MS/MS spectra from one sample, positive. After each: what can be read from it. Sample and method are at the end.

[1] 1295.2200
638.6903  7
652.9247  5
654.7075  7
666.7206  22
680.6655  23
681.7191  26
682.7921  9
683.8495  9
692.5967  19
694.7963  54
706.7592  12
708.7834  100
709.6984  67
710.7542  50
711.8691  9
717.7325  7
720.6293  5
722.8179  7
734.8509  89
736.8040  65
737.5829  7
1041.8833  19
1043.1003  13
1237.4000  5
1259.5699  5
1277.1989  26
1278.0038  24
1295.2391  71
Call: No annotation. Retention 4404 s.

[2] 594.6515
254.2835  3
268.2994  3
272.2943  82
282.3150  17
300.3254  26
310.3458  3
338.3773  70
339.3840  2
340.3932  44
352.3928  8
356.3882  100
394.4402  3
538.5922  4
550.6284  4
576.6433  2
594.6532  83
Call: The ion is C40H84NO+. Likely class: Organonitrogen compounds. Retention 4406 s.
Peaks: 594.6532 = precursor; 550.6284 = C38H80N+; 538.5922 = C36H76NO+; 356.3882 = C23H50NO+; 352.3928 = C24H50N+; 340.3932 = C23H50N+; 338.3773 = C23H48N+; 300.3254 = C19H42NO+; 282.3150 = C19H40N+; 272.2943 = C17H38NO+

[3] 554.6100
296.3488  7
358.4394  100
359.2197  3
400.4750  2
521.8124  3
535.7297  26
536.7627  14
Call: Unknown. Retention 4410 s.

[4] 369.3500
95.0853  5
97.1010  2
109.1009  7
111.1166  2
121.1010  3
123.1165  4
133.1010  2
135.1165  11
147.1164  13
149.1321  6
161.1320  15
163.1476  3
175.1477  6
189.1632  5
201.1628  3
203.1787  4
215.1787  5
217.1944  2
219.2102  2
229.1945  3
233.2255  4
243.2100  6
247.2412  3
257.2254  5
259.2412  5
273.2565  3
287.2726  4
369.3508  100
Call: The ion is C27H45+. Likely class: Steroids and steroid derivatives. Retention 4429 s.
Peaks: 369.3508 = precursor; 287.2726 = C21H35+; 273.2565 = C20H33+; 259.2412 = C19H31+; 257.2254 = C19H29+; 247.2412 = C18H31+; 243.2100 = C18H27+; 233.2255 = C17H29+; 229.1945 = C17H25+; 219.2102 = C16H27+; 217.1944 = C16H25+; 215.1787 = C16H23+; 203.1787 = C15H23+; 201.1628 = C15H21+; 189.1632 = C14H21+; 175.1477 = C13H19+; 163.1476 = C12H19+; 161.1320 = C12H17+; 149.1321 = C11H17+; 147.1164 = C11H15+; 135.1165 = C10H15+; 133.1010 = C10H13+; 123.1165 = C9H15+; 121.1010 = C9H13+; 111.1166 = C8H15+; 109.1009 = C8H13+; 97.1010 = C7H13+; 95.0853 = C7H11+

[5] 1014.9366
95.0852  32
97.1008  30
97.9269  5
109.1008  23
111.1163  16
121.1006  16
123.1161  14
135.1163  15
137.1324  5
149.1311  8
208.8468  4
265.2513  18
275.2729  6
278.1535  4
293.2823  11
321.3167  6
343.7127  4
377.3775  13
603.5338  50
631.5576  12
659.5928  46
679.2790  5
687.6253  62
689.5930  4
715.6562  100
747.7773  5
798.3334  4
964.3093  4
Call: Lipid: TG 62:3 (C65H120O6, [M+NH4]+). Only the total of carbons and double bonds is known. Retention 4430 s.
Peaks: 715.6562 = C47H87O4+; 687.6253 = C45H83O4+; 659.5928 = C43H79O4+; 603.5338 = C39H71O4+; 377.3775 = C26H49O+; 293.2823 = C20H37O+; 278.1535 = C19H20NO+; 275.2729 = C20H35+; 265.2513 = C18H33O+; 137.1324 = C10H17+; 135.1163 = C10H15+; 123.1161 = C9H15+; 121.1006 = C9H13+; 111.1163 = C8H15+; 109.1008 = C8H13+; 97.1008 = C7H13+; 95.0852 = C7H11+

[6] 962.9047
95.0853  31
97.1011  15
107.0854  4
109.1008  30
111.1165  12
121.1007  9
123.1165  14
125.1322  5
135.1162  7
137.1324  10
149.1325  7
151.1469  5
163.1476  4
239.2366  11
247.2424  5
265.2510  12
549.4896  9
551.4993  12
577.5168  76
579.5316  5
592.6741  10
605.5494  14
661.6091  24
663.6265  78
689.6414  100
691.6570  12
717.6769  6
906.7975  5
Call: triacylglycerol; TG 58:1; C61H116O6; [M+NH4]+. Sum composition; the individual chains are not resolved. Retention 4441 s.
Peaks: 717.6769 = C47H89O4+; 691.6570 = C45H87O4+; 689.6414 = C45H85O4+; 663.6265 = C43H83O4+; 661.6091 = C43H81O4+; 605.5494 = C39H73O4+; 592.6741 = C41H86N+; 579.5316 = C37H71O4+; 577.5168 = C37H69O4+; 551.4993 = C35H67O4+; 549.4896 = C35H65O4+; 265.2510 = C18H33O+; 247.2424 = C18H31+; 239.2366 = C16H31O+; 163.1476 = C12H19+; 151.1469 = C11H19+; 149.1325 = C11H17+; 137.1324 = C10H17+; 135.1162 = C10H15+; 125.1322 = C9H17+; 123.1165 = C9H15+; 121.1007 = C9H13+; 111.1165 = C8H15+; 109.1008 = C8H13+; 97.1011 = C7H13+; 95.0853 = C7H11+

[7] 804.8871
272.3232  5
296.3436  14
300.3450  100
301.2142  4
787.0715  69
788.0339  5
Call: Unknown. Retention 4444 s.

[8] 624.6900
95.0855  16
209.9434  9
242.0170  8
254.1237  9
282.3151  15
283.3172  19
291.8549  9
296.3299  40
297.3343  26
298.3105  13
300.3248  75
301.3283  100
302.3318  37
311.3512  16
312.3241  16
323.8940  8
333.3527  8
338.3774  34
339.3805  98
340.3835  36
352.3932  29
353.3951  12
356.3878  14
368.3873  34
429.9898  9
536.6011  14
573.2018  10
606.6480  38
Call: No confident match or formula. Retention 4451 s.

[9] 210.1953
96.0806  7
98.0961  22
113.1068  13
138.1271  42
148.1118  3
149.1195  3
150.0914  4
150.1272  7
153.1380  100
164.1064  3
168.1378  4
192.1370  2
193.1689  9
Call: Likely formula C12H23N3 ([M+H]+, ion C12H24N3+). Retention 4454 s.
Peaks: 193.1689 = C12H21N2+; 153.1380 = C9H17N2+; 150.1272 = C10H16N+; 138.1271 = C9H16N+; 113.1068 = C6H13N2+; 98.0961 = C6H12N+; 96.0806 = C6H10N+

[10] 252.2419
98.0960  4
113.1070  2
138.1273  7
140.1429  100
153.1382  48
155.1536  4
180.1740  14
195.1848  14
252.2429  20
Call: Likely formula C15H29N3 ([M+H]+, ion C15H30N3+). Retention 4458 s.
Peaks: 252.2429 = precursor; 195.1848 = C12H23N2+; 180.1740 = C12H22N+; 155.1536 = C9H19N2+; 153.1382 = C9H17N2+; 140.1429 = C9H18N+; 138.1273 = C9H16N+

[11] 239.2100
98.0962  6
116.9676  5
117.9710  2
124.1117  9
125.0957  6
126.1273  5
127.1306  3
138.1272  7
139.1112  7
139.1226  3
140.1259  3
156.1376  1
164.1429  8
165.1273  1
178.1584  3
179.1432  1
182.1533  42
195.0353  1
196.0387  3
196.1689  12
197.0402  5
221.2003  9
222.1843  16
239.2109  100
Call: Likely formula C14H26N2O ([M+H]+, ion C14H27N2O+). Retention 4479 s.
Peaks: 239.2109 = precursor; 222.1843 = C14H24NO+; 221.2003 = C14H25N2+; 196.1689 = C12H22NO+; 182.1533 = C11H20NO+; 178.1584 = C12H20N+; 164.1429 = C11H18N+; 139.1226 = C8H15N2+; 139.1112 = C9H15O+; 138.1272 = C9H16N+; 126.1273 = C8H16N+; 125.0957 = C8H13O+; 124.1117 = C8H14N+; 98.0962 = C6H12N+

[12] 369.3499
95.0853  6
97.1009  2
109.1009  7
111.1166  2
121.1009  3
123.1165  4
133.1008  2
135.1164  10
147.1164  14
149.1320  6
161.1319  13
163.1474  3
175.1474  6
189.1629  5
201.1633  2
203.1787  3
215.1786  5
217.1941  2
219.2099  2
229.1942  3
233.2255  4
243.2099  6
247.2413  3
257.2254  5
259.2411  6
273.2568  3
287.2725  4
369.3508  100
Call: The ion is C27H45+. Likely class: Steroids and steroid derivatives. Retention 4492 s.
Peaks: 369.3508 = precursor; 287.2725 = C21H35+; 273.2568 = C20H33+; 259.2411 = C19H31+; 257.2254 = C19H29+; 247.2413 = C18H31+; 243.2099 = C18H27+; 233.2255 = C17H29+; 229.1942 = C17H25+; 219.2099 = C16H27+; 217.1941 = C16H25+; 215.1786 = C16H23+; 203.1787 = C15H23+; 201.1633 = C15H21+; 189.1629 = C14H21+; 175.1474 = C13H19+; 163.1474 = C12H19+; 161.1319 = C12H17+; 149.1320 = C11H17+; 147.1164 = C11H15+; 135.1164 = C10H15+; 133.1008 = C10H13+; 123.1165 = C9H15+; 121.1009 = C9H13+; 111.1166 = C8H15+; 109.1009 = C8H13+; 97.1009 = C7H13+; 95.0853 = C7H11+

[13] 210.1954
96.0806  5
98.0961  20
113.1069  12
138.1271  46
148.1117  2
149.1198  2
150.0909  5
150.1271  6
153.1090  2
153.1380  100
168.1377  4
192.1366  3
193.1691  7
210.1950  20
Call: Likely formula C12H23N3 ([M+H]+, ion C12H24N3+). Retention 4518 s.
Peaks: 210.1950 = precursor; 193.1691 = C12H21N2+; 153.1380 = C9H17N2+; 150.1271 = C10H16N+; 138.1271 = C9H16N+; 113.1069 = C6H13N2+; 98.0961 = C6H12N+; 96.0806 = C6H10N+

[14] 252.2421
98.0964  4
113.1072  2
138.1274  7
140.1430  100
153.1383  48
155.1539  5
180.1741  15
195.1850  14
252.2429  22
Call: Likely formula C15H29N3 ([M+H]+, ion C15H30N3+). Retention 4518 s.
Peaks: 252.2429 = precursor; 195.1850 = C12H23N2+; 180.1741 = C12H22N+; 155.1539 = C9H19N2+; 153.1383 = C9H17N2+; 140.1430 = C9H18N+; 138.1274 = C9H16N+; 98.0964 = C6H12N+

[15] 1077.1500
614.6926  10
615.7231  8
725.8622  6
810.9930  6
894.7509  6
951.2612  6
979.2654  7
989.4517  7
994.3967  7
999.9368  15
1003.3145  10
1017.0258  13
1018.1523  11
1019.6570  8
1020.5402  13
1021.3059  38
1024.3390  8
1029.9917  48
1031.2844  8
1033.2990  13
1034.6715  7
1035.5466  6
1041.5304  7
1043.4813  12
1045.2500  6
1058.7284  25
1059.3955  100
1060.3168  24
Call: No confident match or formula. Retention 4526 s.

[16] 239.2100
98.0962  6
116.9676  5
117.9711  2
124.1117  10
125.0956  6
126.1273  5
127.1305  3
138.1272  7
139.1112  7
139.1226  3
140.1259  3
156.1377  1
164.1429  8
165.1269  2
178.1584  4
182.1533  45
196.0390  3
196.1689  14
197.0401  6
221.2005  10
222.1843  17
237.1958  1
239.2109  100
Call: Likely formula C14H26N2O ([M+H]+, ion C14H27N2O+). Retention 4548 s.
Peaks: 239.2109 = precursor; 222.1843 = C14H24NO+; 221.2005 = C14H25N2+; 196.1689 = C12H22NO+; 182.1533 = C11H20NO+; 178.1584 = C12H20N+; 164.1429 = C11H18N+; 139.1226 = C8H15N2+; 139.1112 = C9H15O+; 138.1272 = C9H16N+; 126.1273 = C8H16N+; 125.0956 = C8H13O+; 124.1117 = C8H14N+; 98.0962 = C6H12N+

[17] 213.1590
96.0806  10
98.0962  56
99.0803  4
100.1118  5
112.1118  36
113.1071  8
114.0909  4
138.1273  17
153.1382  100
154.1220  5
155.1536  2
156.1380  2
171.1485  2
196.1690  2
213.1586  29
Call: Likely formula C11H20N2O2 ([M+H]+, ion C11H21N2O2+). Retention 4549 s.
Peaks: 213.1586 = precursor; 154.1220 = C9H16NO+; 153.1382 = C9H17N2+; 138.1273 = C9H16N+; 114.0909 = C6H12NO+; 113.1071 = C6H13N2+; 112.1118 = C7H14N+; 100.1118 = C6H14N+; 98.0962 = C6H12N+; 96.0806 = C6H10N+

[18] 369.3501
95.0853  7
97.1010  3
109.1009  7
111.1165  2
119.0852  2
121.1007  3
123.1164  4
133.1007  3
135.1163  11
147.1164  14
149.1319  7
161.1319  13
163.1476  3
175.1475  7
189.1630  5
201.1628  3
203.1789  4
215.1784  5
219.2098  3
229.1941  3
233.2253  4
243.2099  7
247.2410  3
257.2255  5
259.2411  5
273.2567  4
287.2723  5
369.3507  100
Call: The ion is C27H45+. Likely class: Steroids and steroid derivatives. Retention 4552 s.
Peaks: 369.3507 = precursor; 287.2723 = C21H35+; 273.2567 = C20H33+; 259.2411 = C19H31+; 257.2255 = C19H29+; 247.2410 = C18H31+; 243.2099 = C18H27+; 233.2253 = C17H29+; 229.1941 = C17H25+; 219.2098 = C16H27+; 215.1784 = C16H23+; 203.1789 = C15H23+; 201.1628 = C15H21+; 189.1630 = C14H21+; 175.1475 = C13H19+; 163.1476 = C12H19+; 161.1319 = C12H17+; 149.1319 = C11H17+; 147.1164 = C11H15+; 135.1163 = C10H15+; 133.1007 = C10H13+; 123.1164 = C9H15+; 121.1007 = C9H13+; 119.0852 = C9H11+; 111.1165 = C8H15+; 109.1009 = C8H13+; 97.1010 = C7H13+; 95.0853 = C7H11+

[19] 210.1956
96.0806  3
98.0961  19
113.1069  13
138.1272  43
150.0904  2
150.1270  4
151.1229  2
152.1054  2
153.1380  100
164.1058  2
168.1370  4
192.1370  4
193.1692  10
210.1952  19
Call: Likely formula C12H23N3 ([M+H]+, ion C12H24N3+). Retention 4583 s.
Peaks: 210.1952 = precursor; 193.1692 = C12H21N2+; 153.1380 = C9H17N2+; 138.1272 = C9H16N+; 113.1069 = C6H13N2+; 98.0961 = C6H12N+

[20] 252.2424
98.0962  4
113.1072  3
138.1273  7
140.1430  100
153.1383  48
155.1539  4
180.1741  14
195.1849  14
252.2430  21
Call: Likely formula C15H29N3 ([M+H]+, ion C15H30N3+). Retention 4584 s.
Peaks: 252.2430 = precursor; 195.1849 = C12H23N2+; 180.1741 = C12H22N+; 155.1539 = C9H19N2+; 153.1383 = C9H17N2+; 140.1430 = C9H18N+; 138.1273 = C9H16N+

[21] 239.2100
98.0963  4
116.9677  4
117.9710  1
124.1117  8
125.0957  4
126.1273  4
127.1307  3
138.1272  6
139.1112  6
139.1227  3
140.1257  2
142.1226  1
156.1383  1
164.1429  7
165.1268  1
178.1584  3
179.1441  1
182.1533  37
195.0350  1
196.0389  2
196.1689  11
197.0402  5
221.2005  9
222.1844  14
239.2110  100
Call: Likely formula C14H26N2O ([M+H]+, ion C14H27N2O+). Retention 4608 s.
Peaks: 239.2110 = precursor; 222.1844 = C14H24NO+; 221.2005 = C14H25N2+; 196.1689 = C12H22NO+; 182.1533 = C11H20NO+; 178.1584 = C12H20N+; 164.1429 = C11H18N+; 139.1227 = C8H15N2+; 139.1112 = C9H15O+; 138.1272 = C9H16N+; 126.1273 = C8H16N+; 125.0957 = C8H13O+; 124.1117 = C8H14N+; 98.0963 = C6H12N+

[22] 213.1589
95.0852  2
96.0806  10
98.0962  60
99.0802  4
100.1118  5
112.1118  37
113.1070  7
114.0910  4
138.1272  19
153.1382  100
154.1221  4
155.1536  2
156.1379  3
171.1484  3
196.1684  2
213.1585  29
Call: Likely formula C11H20N2O2 ([M+H]+, ion C11H21N2O2+). Retention 4609 s.
Peaks: 213.1585 = precursor; 154.1221 = C9H16NO+; 153.1382 = C9H17N2+; 138.1272 = C9H16N+; 114.0910 = C6H12NO+; 113.1070 = C6H13N2+; 112.1118 = C7H14N+; 100.1118 = C6H14N+; 98.0962 = C6H12N+; 96.0806 = C6H10N+

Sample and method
Organism: Homo sapiens
Instrument: LTQ Orbitrap Velos
Treatment: mock infection
Time: 0 h
Material: primary human airway epithelial cells
Method: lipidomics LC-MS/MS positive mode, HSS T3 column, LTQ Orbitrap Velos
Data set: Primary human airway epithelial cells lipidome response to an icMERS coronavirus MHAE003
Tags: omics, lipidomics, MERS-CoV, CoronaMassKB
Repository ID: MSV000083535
